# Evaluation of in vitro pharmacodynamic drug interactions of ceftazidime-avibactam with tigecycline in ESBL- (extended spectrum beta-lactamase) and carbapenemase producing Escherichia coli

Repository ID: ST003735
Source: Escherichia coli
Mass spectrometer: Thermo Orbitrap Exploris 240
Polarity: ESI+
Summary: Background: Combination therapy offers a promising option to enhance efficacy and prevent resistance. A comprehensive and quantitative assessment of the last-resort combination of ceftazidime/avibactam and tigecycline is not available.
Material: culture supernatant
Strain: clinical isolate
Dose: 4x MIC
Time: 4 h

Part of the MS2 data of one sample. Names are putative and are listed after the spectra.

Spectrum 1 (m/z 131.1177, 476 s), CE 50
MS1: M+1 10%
major, >20%:
46.029 [CH4NO+ (loss of C5H11N)] / 69.070 [C5H9+ (loss of CH6N2O)] / 86.096 [C5H12N+ (loss of CH3NO)] / 103.054 / 114.092 [C6H12NO+ (loss of NH3)]
minor, <20%:
41.038 [C3H5+ (loss of C3H10N2O)] / 41.045 / 44.049 [C2H6N+ (loss of C4H9NO)] / 58.029 [C2H4NO+ (loss of C4H11N)] / 72.081 [C4H10N+ (loss of C2H5NO)] / 85.048 / 85.084 / 131.117 [C6H15N2O+ precursor]
Spectrum 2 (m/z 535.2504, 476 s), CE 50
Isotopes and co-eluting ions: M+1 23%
major, >20%:
86.060 [C4H8NO+] / 120.081 [C8H10N+] / 143.082 [C6H11N2O2+] / 171.076 [C7H11N2O3+] / 242.113 [C10H16N3O4+] / 331.160 [C13H23N4O6+]
minor, <20%:
68.050 [C4H6N+] / 88.071 / 89.017 / 101.071 [C4H9N2O+] / 161.092 [C6H13N2O3+] / 181.011 / 220.257 / 350.272
Spectrum 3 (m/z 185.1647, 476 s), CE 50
major, >20%:
44.049 [C2H6N+] / 70.065 [C4H8N+] / 72.081 [C4H10N+] / 86.096 [C5H12N+ (loss of C5H9NO)] / 157.097
minor, <20%:
55.054 [C4H7+] / 69.070 [C5H9+] / 88.039

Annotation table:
1 (131.1177): Likely formula C6H14N2O ([M+H]+, ion C6H15N2O+). Likely class: Carboxylic acids and derivatives.
Candidates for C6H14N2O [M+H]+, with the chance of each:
N-(5-aminopentyl)formamide, NCCCCCNC=O: 45%
something else: 55%
2 (535.2504): Likely formula C24H34N6O8 ([M+H]+, ion C24H35N6O8+). Likely class: Carboxylic acids and derivatives.
Candidates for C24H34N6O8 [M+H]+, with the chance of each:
CC(NC(=O)C(C)NC(=O)CNC(=O)C1CC(O)CN1C(=O)C(Cc1ccccc1)NC(=O)CN)C(=O)O (in silico): 19%
something else: 81%
3 (185.1647): The ion is C10H21N2O+. Likely class: Carboxylic acids and derivatives.
